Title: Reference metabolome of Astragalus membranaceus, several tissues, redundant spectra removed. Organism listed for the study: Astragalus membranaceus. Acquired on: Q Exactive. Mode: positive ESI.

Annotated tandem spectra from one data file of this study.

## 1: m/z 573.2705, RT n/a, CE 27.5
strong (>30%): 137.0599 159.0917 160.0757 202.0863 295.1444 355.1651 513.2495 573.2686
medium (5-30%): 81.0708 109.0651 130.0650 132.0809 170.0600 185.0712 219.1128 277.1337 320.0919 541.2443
Ion C32H37N4O6+, likely [M+H]+ of C32H36N4O6; structure open.
Ranked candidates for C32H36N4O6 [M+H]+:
- COC(=O)C(Cc1c[nH]c2ccccc12)NC(=O)CCC=CCCC(=O)NC(Cc1c[nH]c2ccccc12)C(=O)OC (in silico) 0.12
- something else 0.88
Peak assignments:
- 573.2686 precursor
- 541.2443 C31H33N4O5+ loss of CH4O
- 513.2495 C30H33N4O4+ loss of C2H4O2
- 355.1651 C20H23N2O4+
- 320.0919 C19H14NO4+
- 295.1444 C18H19N2O2+
- 277.1337 C18H17N2O+
- 219.1128 C12H15N2O2+
- 202.0863 C12H12NO2+
- 185.0712 C11H9N2O+
- 170.0600 C11H8NO+
- 160.0757 C10H10NO+
- 159.0917 C10H11N2+
- 137.0599 C8H9O2+
- 132.0809 C9H10N+
- 130.0650 C9H8N+
- 109.0651 C7H9O+
- 81.0708 C6H9+

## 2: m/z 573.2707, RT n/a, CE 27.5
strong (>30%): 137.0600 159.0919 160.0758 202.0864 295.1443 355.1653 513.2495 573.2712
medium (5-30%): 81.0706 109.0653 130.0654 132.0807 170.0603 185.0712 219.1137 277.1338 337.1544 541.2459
Ion C32H37N4O6+, likely [M+H]+ of C32H36N4O6; structure open.
Ranked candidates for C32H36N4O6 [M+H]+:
- COC(=O)C(Cc1c[nH]c2ccccc12)NC(=O)CCC=CCCC(=O)NC(Cc1c[nH]c2ccccc12)C(=O)OC (in silico) 0.12
- something else 0.88
Peak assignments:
- 573.2712 precursor
- 541.2459 C31H33N4O5+ loss of CH4O
- 513.2495 C30H33N4O4+ loss of C2H4O2
- 355.1653 C20H23N2O4+
- 337.1544 C20H21N2O3+
- 295.1443 C18H19N2O2+
- 277.1338 C18H17N2O+
- 219.1137 C12H15N2O2+
- 202.0864 C12H12NO2+
- 185.0712 C11H9N2O+
- 170.0603 C11H8NO+
- 160.0758 C10H10NO+
- 159.0919 C10H11N2+
- 137.0600 C8H9O2+
- 132.0807 C9H10N+
- 130.0654 C9H8N+
- 109.0653 C7H9O+
- 81.0706 C6H9+

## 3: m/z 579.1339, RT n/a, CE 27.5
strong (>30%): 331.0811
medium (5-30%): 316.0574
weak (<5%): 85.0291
Ion C26H27O15+, likely [M+H]+ of C26H26O15; structure open.
Ranked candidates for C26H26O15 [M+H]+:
- COc1cc(O)c2c(=O)c(OC3OC(COC(=O)CC(=O)O)C(O)C(O)C3O)c(-c3ccc(O)c(OC)c3)oc2c1 (in silico) 0.12
- something else 0.88
Peak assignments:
- 331.0811 C17H15O7+
- 316.0574 C16H12O7+•
- 85.0291 C4H5O2+

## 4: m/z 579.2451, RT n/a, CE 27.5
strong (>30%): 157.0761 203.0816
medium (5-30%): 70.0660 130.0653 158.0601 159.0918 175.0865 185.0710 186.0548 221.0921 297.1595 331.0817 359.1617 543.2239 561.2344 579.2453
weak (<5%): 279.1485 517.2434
Ion C30H35N4O8+, likely [M+H]+ of C30H34N4O8; structure open.
Peak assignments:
- 579.2453 precursor
- 561.2344 C30H33N4O7+ loss of H2O
- 543.2239 C30H31N4O6+ loss of 2 H2O
- 359.1617 C19H23N2O5+
- 331.0817 C17H15O7+
- 297.1595 C18H21N2O2+
- 221.0921 C11H13N2O3+
- 203.0816 C11H11N2O2+
- 186.0548 C11H8NO2+
- 185.0710 C11H9N2O+
- 175.0865 C10H11N2O+
- 159.0918 C10H11N2+
- 158.0601 C10H8NO+
- 157.0761 C10H9N2+
- 130.0653 C9H8N+
- 70.0660 C4H8N+

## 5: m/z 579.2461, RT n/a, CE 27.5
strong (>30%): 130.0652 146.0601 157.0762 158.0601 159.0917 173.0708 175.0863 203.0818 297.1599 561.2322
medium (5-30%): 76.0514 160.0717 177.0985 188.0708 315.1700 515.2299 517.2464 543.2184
Ion C30H35N4O8+, likely [M+H]+ of C30H34N4O8; structure open.
Peak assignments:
- 517.2464 C29H33N4O5+ loss of CH2O3
- 515.2299 C29H31N4O5+ loss of CH2O2 + H2O
- 315.1700 C18H23N2O3+
- 297.1599 C18H21N2O2+
- 203.0818 C11H11N2O2+
- 188.0708 C11H10NO2+
- 177.0985 C5H13N4O3+
- 175.0863 C10H11N2O+
- 173.0708 C10H9N2O+
- 160.0717 C5H10N3O3+
- 159.0917 C10H11N2+
- 158.0601 C10H8NO+
- 157.0762 C10H9N2+
- 146.0601 C9H8NO+
- 130.0652 C9H8N+

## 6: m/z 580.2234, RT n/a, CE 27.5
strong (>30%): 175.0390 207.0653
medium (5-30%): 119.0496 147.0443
Ion formula probably C24H38NO15+.
Peak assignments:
- 207.0653 C11H11O4+
- 175.0390 C10H7O3+
- 147.0443 C9H7O2+
- 119.0496 C8H7O+

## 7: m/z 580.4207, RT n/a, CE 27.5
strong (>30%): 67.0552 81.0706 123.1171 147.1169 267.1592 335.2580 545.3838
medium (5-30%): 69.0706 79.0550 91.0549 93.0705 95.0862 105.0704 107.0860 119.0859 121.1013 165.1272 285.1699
Ion C33H58NO7+, likely [M+NH4]+ of C33H54O7; structure open.
Peak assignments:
- 545.3838 C33H53O6+ loss of H2O + NH3
- 335.2580 C21H35O3+
- 285.1699 C15H25O5+
- 267.1592 C15H23O4+
- 165.1272 C11H17O+
- 147.1169 C11H15+
- 123.1171 C9H15+
- 121.1013 C9H13+
- 119.0859 C9H11+
- 107.0860 C8H11+
- 105.0704 C8H9+
- 95.0862 C7H11+
- 93.0705 C7H9+
- 91.0549 C7H7+
- 81.0706 C6H9+
- 79.0550 C6H7+
- 69.0706 C5H9+
- 67.0552 C5H7+

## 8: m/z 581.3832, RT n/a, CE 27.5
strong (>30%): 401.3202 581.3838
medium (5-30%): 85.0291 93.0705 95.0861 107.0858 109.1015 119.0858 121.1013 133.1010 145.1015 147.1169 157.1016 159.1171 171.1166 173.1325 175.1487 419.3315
Ion formula probably C36H53O6+.
Peak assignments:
- 581.3838 precursor
- 419.3315 C30H43O+
- 401.3202 C30H41+
- 175.1487 C13H19+
- 173.1325 C13H17+
- 171.1166 C13H15+
- 159.1171 C12H15+
- 157.1016 C12H13+
- 147.1169 C11H15+
- 145.1015 C11H13+
- 133.1010 C10H13+
- 121.1013 C9H13+
- 119.0858 C9H11+
- 109.1015 C8H13+
- 107.0858 C8H11+
- 95.0861 C7H11+
- 93.0705 C7H9+
- 85.0291 C4H5O2+

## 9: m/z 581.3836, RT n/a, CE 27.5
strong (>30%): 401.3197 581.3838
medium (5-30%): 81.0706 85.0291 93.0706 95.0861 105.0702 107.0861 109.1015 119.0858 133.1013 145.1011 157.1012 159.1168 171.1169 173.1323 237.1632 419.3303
Ion formula probably C36H53O6+.
Peak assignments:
- 581.3838 precursor
- 419.3303 C30H43O+
- 401.3197 C30H41+
- 237.1632 C18H21+
- 173.1323 C13H17+
- 171.1169 C13H15+
- 159.1168 C12H15+
- 157.1012 C12H13+
- 145.1011 C11H13+
- 133.1013 C10H13+
- 119.0858 C9H11+
- 109.1015 C8H13+
- 107.0861 C8H11+
- 105.0702 C8H9+
- 95.0861 C7H11+
- 93.0706 C7H9+
- 85.0291 C4H5O2+
- 81.0706 C6H9+

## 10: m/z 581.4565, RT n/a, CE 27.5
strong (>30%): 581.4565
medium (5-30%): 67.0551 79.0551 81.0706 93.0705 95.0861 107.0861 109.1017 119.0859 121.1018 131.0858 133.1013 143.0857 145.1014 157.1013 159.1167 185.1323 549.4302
The ion is C38H61O4+.
Peak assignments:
- 581.4565 precursor
- 549.4302 C37H57O3+ loss of CH4O
- 185.1323 C14H17+
- 159.1167 C12H15+
- 157.1013 C12H13+
- 145.1014 C11H13+
- 143.0857 C11H11+
- 133.1013 C10H13+
- 131.0858 C10H11+
- 121.1018 C9H13+
- 119.0859 C9H11+
- 109.1017 C8H13+
- 107.0861 C8H11+
- 95.0861 C7H11+
- 93.0705 C7H9+
- 81.0706 C6H9+
- 79.0551 C6H7+
- 67.0551 C5H7+

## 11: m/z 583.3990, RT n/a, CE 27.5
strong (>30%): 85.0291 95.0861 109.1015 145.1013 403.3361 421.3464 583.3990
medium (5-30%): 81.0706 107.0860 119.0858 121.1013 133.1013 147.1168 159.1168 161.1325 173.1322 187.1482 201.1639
The ion is C36H55O6+.
Peak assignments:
- 583.3990 precursor
- 421.3464 C30H45O+
- 403.3361 C30H43+
- 201.1639 C15H21+
- 187.1482 C14H19+
- 173.1322 C13H17+
- 161.1325 C12H17+
- 159.1168 C12H15+
- 147.1168 C11H15+
- 145.1013 C11H13+
- 133.1013 C10H13+
- 121.1013 C9H13+
- 119.0858 C9H11+
- 109.1015 C8H13+
- 107.0860 C8H11+
- 95.0861 C7H11+
- 85.0291 C4H5O2+
- 81.0706 C6H9+

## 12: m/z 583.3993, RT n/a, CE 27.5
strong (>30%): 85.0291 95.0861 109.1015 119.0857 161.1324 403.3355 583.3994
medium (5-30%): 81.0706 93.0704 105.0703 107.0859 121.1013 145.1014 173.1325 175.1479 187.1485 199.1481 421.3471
The ion is C36H55O6+.
Peak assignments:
- 583.3994 precursor
- 421.3471 C30H45O+
- 403.3355 C30H43+
- 199.1481 C15H19+
- 187.1485 C14H19+
- 175.1479 C13H19+
- 173.1325 C13H17+
- 161.1324 C12H17+
- 145.1014 C11H13+
- 121.1013 C9H13+
- 119.0857 C9H11+
- 109.1015 C8H13+
- 107.0859 C8H11+
- 105.0703 C8H9+
- 95.0861 C7H11+
- 93.0704 C7H9+
- 85.0291 C4H5O2+
- 81.0706 C6H9+

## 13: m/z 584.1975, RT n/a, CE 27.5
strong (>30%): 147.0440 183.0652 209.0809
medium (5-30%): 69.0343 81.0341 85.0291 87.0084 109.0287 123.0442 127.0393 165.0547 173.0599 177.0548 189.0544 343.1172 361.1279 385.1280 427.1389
Ion C26H34NO14+, likely [M+NH4]+ of C26H30O14; structure open.
Peak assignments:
- 427.1389 C23H23O8+
- 385.1280 C21H21O7+
- 361.1279 C19H21O7+
- 343.1172 C19H19O6+
- 209.0809 C11H13O4+
- 189.0544 C11H9O3+
- 183.0652 C9H11O4+
- 177.0548 C10H9O3+
- 173.0599 C11H9O2+
- 165.0547 C9H9O3+
- 147.0440 C9H7O2+
- 127.0393 C6H7O3+
- 123.0442 C7H7O2+
- 109.0287 C6H5O2+
- 87.0084 C3H3O3+
- 85.0291 C4H5O2+
- 81.0341 C5H5O+
- 69.0343 C4H5O+

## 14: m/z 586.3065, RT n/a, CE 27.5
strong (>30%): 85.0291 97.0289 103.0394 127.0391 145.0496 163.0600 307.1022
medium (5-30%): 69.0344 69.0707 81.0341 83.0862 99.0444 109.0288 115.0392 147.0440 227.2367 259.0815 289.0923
Ion C25H48NO14+, likely [M+NH4]+ of C25H44O14; structure open.
Peak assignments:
- 307.1022 C12H19O9+
- 289.0923 C12H17O8+
- 259.0815 C11H15O7+
- 227.2367 C15H31O+
- 163.0600 C6H11O5+
- 147.0440 C9H7O2+
- 145.0496 C6H9O4+
- 127.0391 C6H7O3+
- 115.0392 C5H7O3+
- 109.0288 C6H5O2+
- 103.0394 C4H7O3+
- 99.0444 C5H7O2+
- 97.0289 C5H5O2+
- 85.0291 C4H5O2+
- 83.0862 C6H11+
- 81.0341 C5H5O+
- 69.0707 C5H9+
- 69.0344 C4H5O+

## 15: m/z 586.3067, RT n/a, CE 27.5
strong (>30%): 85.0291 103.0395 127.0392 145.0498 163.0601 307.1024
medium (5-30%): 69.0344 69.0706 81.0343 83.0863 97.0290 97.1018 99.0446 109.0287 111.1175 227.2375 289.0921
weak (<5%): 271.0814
Ion C25H48NO14+, likely [M+NH4]+ of C25H44O14; structure open.
Peak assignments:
- 307.1024 C12H19O9+
- 289.0921 C12H17O8+
- 271.0814 C12H15O7+
- 227.2375 C15H31O+
- 163.0601 C6H11O5+
- 145.0498 C6H9O4+
- 127.0392 C6H7O3+
- 111.1175 C8H15+
- 109.0287 C6H5O2+
- 103.0395 C4H7O3+
- 99.0446 C5H7O2+
- 97.1018 C7H13+
- 97.0290 C5H5O2+
- 85.0291 C4H5O2+
- 83.0863 C6H11+
- 81.0343 C5H5O+
- 69.0706 C5H9+
- 69.0344 C4H5O+

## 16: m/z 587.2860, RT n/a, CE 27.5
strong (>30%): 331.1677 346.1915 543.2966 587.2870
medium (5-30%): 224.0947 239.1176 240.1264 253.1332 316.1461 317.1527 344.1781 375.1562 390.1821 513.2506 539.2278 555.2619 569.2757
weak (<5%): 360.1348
Ion C33H39N4O6+, likely [M+H]+ of C33H38N4O6; structure open.
Ranked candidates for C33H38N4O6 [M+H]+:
- CCC1=C(C)C(=Cc2[nH]c(C=C3N=C(C=C4NC(=O)C(C)=C4CC)C(C)=C3CCC(=O)O)c(CCC(=O)O)c2C)NC1=O 0.07
- CCC1=C(C)C(=O)NC1=CC1=NC(=Cc2[nH]c(C=C3NC(=O)C(C)=C3CC)c(C)c2CCC(=O)O)C(CCC(=O)O)=C1C 0.05
- something else 0.88
Peak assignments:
- 587.2870 precursor
- 569.2757 C33H37N4O5+ loss of H2O
- 555.2619 C32H35N4O5+ loss of CH4O
- 543.2966 C32H39N4O4+ loss of CO2
- 539.2278 C31H31N4O5+ loss of C2H8O
- 513.2506 C30H33N4O4+ loss of C3H6O2
- 390.1821 C23H24N3O3+
- 375.1562 C19H23N2O6+
- 360.1348 C21H18N3O3+
- 346.1915 C22H24N3O+
- 331.1677 C21H21N3O+•
- 317.1527 C20H19N3O+•
- 253.1332 C16H17N2O+
- 239.1176 C15H15N2O+

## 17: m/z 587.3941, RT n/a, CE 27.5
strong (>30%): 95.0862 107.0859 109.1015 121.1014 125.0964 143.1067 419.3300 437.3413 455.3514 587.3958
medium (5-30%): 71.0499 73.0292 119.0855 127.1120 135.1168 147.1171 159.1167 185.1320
The ion is C35H55O7+.
Peak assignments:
- 587.3958 precursor
- 455.3514 C30H47O3+
- 437.3413 C30H45O2+
- 419.3300 C30H43O+
- 185.1320 C14H17+
- 159.1167 C12H15+
- 147.1171 C11H15+
- 143.1067 C8H15O2+
- 135.1168 C10H15+
- 127.1120 C8H15O+
- 125.0964 C8H13O+
- 121.1014 C9H13+
- 119.0855 C9H11+
- 109.1015 C8H13+
- 107.0859 C8H11+
- 95.0862 C7H11+
- 73.0292 C3H5O2+
- 71.0499 C4H7O+

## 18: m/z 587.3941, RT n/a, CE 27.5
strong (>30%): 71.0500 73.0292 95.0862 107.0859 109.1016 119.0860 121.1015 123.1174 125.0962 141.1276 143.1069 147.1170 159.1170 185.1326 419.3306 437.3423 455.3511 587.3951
The ion is C35H55O7+.
Peak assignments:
- 587.3951 precursor
- 455.3511 C30H47O3+
- 437.3423 C30H45O2+
- 419.3306 C30H43O+
- 185.1326 C14H17+
- 159.1170 C12H15+
- 147.1170 C11H15+
- 143.1069 C8H15O2+
- 141.1276 C9H17O+
- 125.0962 C8H13O+
- 123.1174 C9H15+
- 121.1015 C9H13+
- 119.0860 C9H11+
- 109.1016 C8H13+
- 107.0859 C8H11+
- 95.0862 C7H11+
- 73.0292 C3H5O2+
- 71.0500 C4H7O+

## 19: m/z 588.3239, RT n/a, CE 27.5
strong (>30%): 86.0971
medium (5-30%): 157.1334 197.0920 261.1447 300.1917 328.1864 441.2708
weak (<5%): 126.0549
Ion C26H46N5O10+, likely [M+H]+ of C26H45N5O10; structure open.
Ranked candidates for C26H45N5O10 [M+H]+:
- CCC(C)C(NC(=O)C(C)NC(=O)C(NC(C)=O)C(C)O)C(=O)NC(C(=O)NC(CCC(=O)O)C(=O)O)C(C)CC (in silico) 0.15
- something else 0.85
Peak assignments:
- 328.1864 C15H26N3O5+
- 300.1917 C14H26N3O4+
- 261.1447 C11H21N2O5+
- 197.0920 C9H13N2O3+
- 157.1334 C8H17N2O+
- 126.0549 C6H8NO2+
- 86.0971 C5H12N+

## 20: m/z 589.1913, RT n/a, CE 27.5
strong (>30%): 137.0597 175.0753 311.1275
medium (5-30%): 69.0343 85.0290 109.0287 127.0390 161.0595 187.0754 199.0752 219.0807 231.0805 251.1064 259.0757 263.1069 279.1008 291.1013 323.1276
The ion is C29H33O13+.
Peak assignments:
- 323.1276 C20H19O4+
- 311.1275 C19H19O4+
- 291.1013 C19H15O3+
- 263.1069 C18H15O2+
- 259.0757 C18H11O2+
- 251.1064 C17H15O2+
- 231.0805 C17H11O+
- 219.0807 C16H11O+
- 199.0752 C13H11O2+
- 187.0754 C12H11O2+
- 175.0753 C11H11O2+
- 161.0595 C10H9O2+
- 137.0597 C8H9O2+
- 127.0390 C6H7O3+
- 109.0287 C6H5O2+
- 85.0290 C4H5O2+
- 69.0343 C4H5O+

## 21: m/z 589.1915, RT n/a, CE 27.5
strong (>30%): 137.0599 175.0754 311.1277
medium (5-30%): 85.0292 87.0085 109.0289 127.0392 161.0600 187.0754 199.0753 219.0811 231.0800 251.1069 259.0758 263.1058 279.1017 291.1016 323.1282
The ion is C29H33O13+.
Peak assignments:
- 323.1282 C20H19O4+
- 311.1277 C19H19O4+
- 291.1016 C19H15O3+
- 279.1017 C18H15O3+
- 259.0758 C18H11O2+
- 251.1069 C17H15O2+
- 231.0800 C17H11O+
- 219.0811 C16H11O+
- 199.0753 C13H11O2+
- 187.0754 C12H11O2+
- 175.0754 C11H11O2+
- 161.0600 C10H9O2+
- 137.0599 C8H9O2+
- 127.0392 C6H7O3+
- 109.0289 C6H5O2+
- 87.0085 C3H3O3+
- 85.0292 C4H5O2+

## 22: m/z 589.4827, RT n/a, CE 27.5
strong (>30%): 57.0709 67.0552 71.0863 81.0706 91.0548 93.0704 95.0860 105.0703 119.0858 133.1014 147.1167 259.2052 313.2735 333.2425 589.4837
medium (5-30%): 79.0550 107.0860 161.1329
Ion C37H65O5+, likely [M+H]+ of C37H64O5; structure open.
Peak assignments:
- 589.4837 precursor
- 333.2425 C21H33O3+
- 313.2735 C19H37O3+
- 259.2052 C18H27O+
- 161.1329 C12H17+
- 147.1167 C11H15+
- 133.1014 C10H13+
- 119.0858 C9H11+
- 107.0860 C8H11+
- 105.0703 C8H9+
- 95.0860 C7H11+
- 93.0704 C7H9+
- 91.0548 C7H7+
- 81.0706 C6H9+
- 79.0550 C6H7+
- 71.0863 C5H11+
- 67.0552 C5H7+
- 57.0709 C4H9+

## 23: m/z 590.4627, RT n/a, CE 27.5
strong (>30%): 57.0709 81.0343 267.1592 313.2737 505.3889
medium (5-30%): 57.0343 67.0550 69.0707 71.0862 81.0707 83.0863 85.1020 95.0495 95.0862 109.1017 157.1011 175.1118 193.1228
Ion C32H64NO8+, likely [M+NH4]+ of C32H60O8; structure open.
Peak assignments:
- 505.3889 C31H53O5+ loss of CH11NO3
- 313.2737 C19H37O3+
- 267.1592 C15H23O4+
- 193.1228 C12H17O2+
- 175.1118 C12H15O+
- 157.1011 C12H13+
- 109.1017 C8H13+
- 95.0862 C7H11+
- 95.0495 C6H7O+
- 85.1020 C6H13+
- 83.0863 C6H11+
- 81.0707 C6H9+
- 81.0343 C5H5O+
- 71.0862 C5H11+
- 69.0707 C5H9+
- 67.0550 C5H7+
- 57.0709 C4H9+
- 57.0343 C3H5O+

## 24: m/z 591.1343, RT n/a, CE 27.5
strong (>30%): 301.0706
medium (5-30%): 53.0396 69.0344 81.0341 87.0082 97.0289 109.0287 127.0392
Ion formula probably C27H27O15+.
Peak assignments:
- 301.0706 C16H13O6+
- 127.0392 C6H7O3+
- 109.0287 C6H5O2+
- 97.0289 C5H5O2+
- 87.0082 C3H3O3+
- 81.0341 C5H5O+
- 69.0344 C4H5O+
- 53.0396 C4H5+

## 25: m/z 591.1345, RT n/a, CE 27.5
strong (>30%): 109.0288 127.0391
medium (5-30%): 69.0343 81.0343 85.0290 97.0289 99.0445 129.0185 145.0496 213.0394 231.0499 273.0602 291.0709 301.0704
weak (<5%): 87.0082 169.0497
Ion formula probably C27H27O15+.
Peak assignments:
- 301.0704 C16H13O6+
- 291.0709 C11H15O9+
- 273.0602 C11H13O8+
- 231.0499 C9H11O7+
- 213.0394 C9H9O6+
- 169.0497 C8H9O4+
- 145.0496 C6H9O4+
- 129.0185 C5H5O4+
- 127.0391 C6H7O3+
- 109.0288 C6H5O2+
- 99.0445 C5H7O2+
- 97.0289 C5H5O2+
- 87.0082 C3H3O3+
- 85.0290 C4H5O2+
- 81.0343 C5H5O+
- 69.0343 C4H5O+

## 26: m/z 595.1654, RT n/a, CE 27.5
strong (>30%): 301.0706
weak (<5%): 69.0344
The ion is C27H31O15+.
Peak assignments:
- 301.0706 C16H13O6+
- 69.0344 C4H5O+

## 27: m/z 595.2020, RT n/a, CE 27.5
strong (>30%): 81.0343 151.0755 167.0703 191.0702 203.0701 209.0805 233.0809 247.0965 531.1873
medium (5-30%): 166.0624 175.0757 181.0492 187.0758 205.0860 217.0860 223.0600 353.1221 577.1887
The ion is C28H35O14+.
Peak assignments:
- 531.1873 C27H31O11+ loss of CH2O2 + H2O
- 247.0965 C14H15O4+
- 233.0809 C13H13O4+
- 223.0600 C11H11O5+
- 217.0860 C13H13O3+
- 209.0805 C11H13O4+
- 205.0860 C12H13O3+
- 203.0701 C12H11O3+
- 191.0702 C11H11O3+
- 187.0758 C12H11O2+
- 181.0492 C9H9O4+
- 175.0757 C11H11O2+
- 167.0703 C9H11O3+
- 166.0624 C9H10O3+•
- 151.0755 C9H11O2+
- 81.0343 C5H5O+

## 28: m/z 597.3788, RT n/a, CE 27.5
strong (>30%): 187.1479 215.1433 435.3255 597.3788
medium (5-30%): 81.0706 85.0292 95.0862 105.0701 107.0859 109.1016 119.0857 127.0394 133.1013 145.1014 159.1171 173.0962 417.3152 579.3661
The ion is C36H53O7+.
Peak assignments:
- 597.3788 precursor
- 435.3255 C30H43O2+
- 417.3152 C30H41O+
- 215.1433 C15H19O+
- 187.1479 C14H19+
- 173.0962 C12H13O+
- 159.1171 C12H15+
- 145.1014 C11H13+
- 133.1013 C10H13+
- 127.0394 C6H7O3+
- 119.0857 C9H11+
- 109.1016 C8H13+
- 107.0859 C8H11+
- 105.0701 C8H9+
- 95.0862 C7H11+
- 85.0292 C4H5O2+
- 81.0706 C6H9+

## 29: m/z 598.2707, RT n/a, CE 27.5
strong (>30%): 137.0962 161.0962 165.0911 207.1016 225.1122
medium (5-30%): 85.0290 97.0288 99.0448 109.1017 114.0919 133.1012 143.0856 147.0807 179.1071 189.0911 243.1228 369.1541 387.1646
Ion formula probably C25H44NO15+.
Peak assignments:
- 387.1646 C18H27O9+
- 243.1228 C12H19O5+
- 225.1122 C12H17O4+
- 207.1016 C12H15O3+
- 189.0911 C12H13O2+
- 179.1071 C11H15O2+
- 165.0911 C10H13O2+
- 161.0962 C11H13O+
- 147.0807 C10H11O+
- 143.0856 C11H11+
- 137.0962 C9H13O+
- 133.1012 C10H13+
- 109.1017 C8H13+
- 99.0448 C5H7O2+
- 97.0288 C5H5O2+
- 85.0290 C4H5O2+
